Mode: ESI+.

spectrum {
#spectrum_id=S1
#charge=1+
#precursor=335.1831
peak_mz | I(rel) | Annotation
335.183 | 100 | C17H28NaO5+ (precursor)
97.065 | 11 | C6H9O+
99.045 | 11 | C5H7O2+
95.086 | 11 | C7H11+
164.930 | 8 | 
109.065 | 7 | C7H9O+
139.076 | 7 | C8H11O2+
127.075 | 7 | C7H11O2+
101.060 | 7 | C5H9O2+
123.081 | 6 | C8H11O+
125.096 | 6 | C8H13O+
95.050 | 6 | C6H7O+
273.043 | 6 | 
149.096 | 5 | C10H13O+
119.086 | 5 | C9H11+
85.065 | 5 | C5H9O+
178.086 | 5 | 
153.091 | 5 | C9H13O2+
173.096 | 5 | C12H13O+
290.174 | 5 | 
270.252 | 5 | 
159.117 | 4 | C12H15+
67.055 | 4 | C5H7+
295.048 | 4 | 
125.060 | 4 | C7H9O2+
108.862 | 4 | 
93.071 | 4 | C7H9+
121.065 | 4 | C8H9O+
}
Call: The ion is C17H28NaO5+. This ion alone may not settle the call. Retention time: 3.3 min.

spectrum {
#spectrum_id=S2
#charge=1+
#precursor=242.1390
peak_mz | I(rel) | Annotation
225.112 | 100 | C12H17O4+
189.091 | 71 | C12H13O2+
207.102 | 50 | C12H15O3+
198.186 | 35 | 
183.138 | 32 | C11H19O2+
179.107 | 31 | C11H15O2+
73.066 | 29 | C4H9O+
99.081 | 29 | C6H11O+
71.050 | 28 | C4H7O+
97.065 | 25 | C6H9O+
161.096 | 24 | C11H13O+
93.071 | 19 | C7H9+
171.081 | 15 | C12H11O+
95.086 | 15 | C7H11+
165.128 | 15 | C11H17O+
133.101 | 15 | C10H13+
107.086 | 13 | C8H11+
123.081 | 13 | C8H11O+
81.071 | 13 | C6H9+
137.133 | 13 | C10H17+
226.115 | 12 | 
107.049 | 11 | C7H7O+
105.070 | 11 | C8H9+
190.094 | 10 | 
147.117 | 8 | C11H15+
183.102 | 8 | C10H15O3+
121.102 | 8 | C9H13+
95.050 | 7 | C6H7O+
}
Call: The ion is C12H20NO4+. Retention time: 3.0 min.

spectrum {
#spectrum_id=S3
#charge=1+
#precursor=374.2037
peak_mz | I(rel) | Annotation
86.097 | 100 | C5H12N+
133.061 | 21 | C4H9N2O3+
152.057 | 17 | C5H6N5O+
147.077 | 12 | C5H11N2O3+
246.145 | 12 | C10H20N3O4+
130.050 | 10 | C5H8NO3+
84.045 | 8 | C4H6NO+
197.129 | 8 | C10H17N2O2+
101.071 | 7 | C4H9N2O+
87.100 | 7 | 
136.062 | 5 | C5H6N5+
129.066 | 5 | C5H9N2O2+
72.082 | 5 | C4H10N+
215.139 | 4 | C10H19N2O3+
70.066 | 4 | C4H8N+
134.045 | 4 | C4H8NO4+
129.102 | 4 | C6H13N2O+
196.030 | 4 | 
102.056 | 4 | 
84.081 | 4 | 
171.113 | 4 | 
87.056 | 3 | 
242.150 | 3 | 
201.124 | 3 | 
166.087 | 3 | 
229.119 | 3 | 
200.139 | 3 | 
}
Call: Ion C15H28N5O6+, likely [M+H]+ of C15H27N5O6; structure open. Retention time: 0.5 min.

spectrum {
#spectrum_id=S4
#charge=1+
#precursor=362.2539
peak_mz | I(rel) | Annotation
125.096 | 100 | C8H13O+
217.143 | 95 | C11H21O4+
143.107 | 93 | C8H15O2+
83.086 | 80 | C6H11+
97.102 | 71 | C7H13+
107.086 | 62 | C8H11+
111.081 | 61 | C7H11O+
55.055 | 54 | C4H7+
83.050 | 45 | C5H7O+
345.226 | 44 | 
95.086 | 43 | C7H11+
129.091 | 42 | C7H13O2+
81.071 | 39 | C6H9+
171.102 | 33 | C9H15O3+
133.101 | 33 | C10H13+
99.045 | 32 | C5H7O2+
101.060 | 32 | C5H9O2+
291.195 | 31 | C18H27O3+
69.071 | 31 | C5H9+
203.128 | 29 | C10H19O4+
85.065 | 27 | C5H9O+
109.102 | 25 | C8H13+
152.057 | 24 | 
93.070 | 24 | C7H9+
141.091 | 22 | C8H13O2+
346.237 | 22 | 
109.065 | 21 | C7H9O+
135.081 | 21 | C9H11O+
}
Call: The ion is C18H36NO6+. Retention time: 3.5 min.

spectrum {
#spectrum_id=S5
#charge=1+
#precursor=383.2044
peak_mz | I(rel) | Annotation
123.042 | 100 | C5H8NaO2+
383.204 | 59 | C18H32NaO7+ (precursor)
59.050 | 44 | C3H7O+
99.045 | 18 | C5H7O2+
123.081 | 16 | C8H11O+
107.086 | 15 | C8H11+
165.091 | 14 | C10H13O2+
167.068 | 13 | C7H12NaO3+
80.024 | 12 | 
127.076 | 12 | C7H11O2+
83.050 | 12 | C5H7O+
163.112 | 11 | C11H15O+
225.109 | 10 | C10H18NaO4+
141.091 | 10 | C8H13O2+
137.096 | 9 | C9H13O+
97.065 | 9 | C6H9O+
183.102 | 9 | C10H15O3+
71.050 | 9 | C4H7O+
181.122 | 9 | C11H17O2+
331.190 | 8 | 
101.060 | 8 | C5H9O2+
135.081 | 8 | C9H11O+
109.065 | 8 | C7H9O+
119.086 | 7 | C9H11+
221.919 | 7 | 
133.101 | 7 | C10H13+
111.081 | 7 | C7H11O+
93.071 | 7 | C7H9+
}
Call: Ion C18H32NaO7+, likely [M+Na]+ of C18H32O7; structure open. This ion alone may not settle the call. Retention time: 3.5 min.

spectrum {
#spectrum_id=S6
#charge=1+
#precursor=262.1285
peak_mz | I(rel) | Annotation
200.128 | 100 | C10H18NO3+
246.134 | 81 | 
85.029 | 45 | C4H5O2+
86.097 | 44 | C5H12N+
262.129 | 40 | C11H20NO6+ (precursor)
228.123 | 30 | 
218.139 | 28 | C10H20NO4+
132.102 | 19 | C6H14NO2+
131.058 | 14 | 
182.118 | 13 | C10H16NO2+
88.040 | 11 | C3H6NO2+
144.102 | 10 | C7H14NO2+
215.139 | 10 | 
84.081 | 9 | C5H10N+
130.050 | 9 | C5H8NO3+
60.082 | 9 | C3H10N+
84.045 | 7 | C4H6NO+
98.097 | 7 | C6H12N+
133.032 | 7 | 
114.055 | 6 | C5H8NO2+
148.061 | 5 | C5H10NO4+
87.032 | 5 | 
132.077 | 5 | 
128.107 | 4 | C7H14NO+
131.082 | 4 | 
136.076 | 4 | C8H10NO+
210.113 | 4 | 
133.061 | 4 | 
}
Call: CAR 4:1;O2, C11H19NO6, [M+H]+; acylcarnitine by its class-specific fragments. Retention time: 0.3 min.

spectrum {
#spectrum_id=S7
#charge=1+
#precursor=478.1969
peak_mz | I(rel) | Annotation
270.109 | 100 | C11H16N3O5+
159.076 | 58 | C6H11N2O3+
102.055 | 34 | C4H8NO2+
224.103 | 31 | C10H14N3O3+
146.063 | 29 | C6H12NOS+
84.045 | 29 | C4H6NO+
174.058 | 25 | C7H12NO2S+
104.053 | 24 | C4H10NS+
176.103 | 23 | C6H14N3O3+
70.066 | 20 | C4H8N+
115.087 | 20 | C5H11N2O+
305.145 | 17 | 
288.119 | 16 | 
98.061 | 15 | C5H8NO+
287.135 | 14 | C11H19N4O5+
271.112 | 14 | 
56.050 | 12 | C3H6N+
244.129 | 9 | C10H18N3O4+
113.071 | 8 | C5H9N2O+
225.097 | 8 | C8H17O7+
219.057 | 8 | 
72.036 | 8 | 
409.346 | 7 | 
196.010 | 7 | 
82.973 | 6 | 
60.968 | 6 | 
}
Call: Ion C18H32N5O8S+, likely [M+H]+ of C18H31N5O8S; structure open. Retention time: 1.5 min.
Structure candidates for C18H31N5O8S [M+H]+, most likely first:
CSCCC(NC(C)=O)C(=O)NC(CCC(=O)O)C(=O)NC(CCCNC(N)=O)C(=O)O (in silico) 0.14
not listed 0.86

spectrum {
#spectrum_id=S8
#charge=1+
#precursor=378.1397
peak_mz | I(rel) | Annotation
199.060 | 100 | C9H11O5+
155.070 | 70 | C8H11O3+
140.047 | 46 | C7H8O3+•
150.058 | 14 | 
181.050 | 12 | C9H9O4+
200.064 | 11 | 
85.029 | 11 | C4H5O2+
123.044 | 10 | C7H7O2+
156.074 | 10 | 
180.087 | 7 | C6H14NO5+
95.050 | 6 | C6H7O+
72.081 | 6 | 
141.050 | 6 | 
183.113 | 5 | 
104.053 | 3 | 
312.912 | 3 | 
}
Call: The ion is C15H24NO10+. Class: Tannins. Retention time: 1.0 min.

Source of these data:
Source: Homo sapiens
Instrument: Q Exactive
Study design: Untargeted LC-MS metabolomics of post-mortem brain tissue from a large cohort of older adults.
Sample: material: brain tissue
Title: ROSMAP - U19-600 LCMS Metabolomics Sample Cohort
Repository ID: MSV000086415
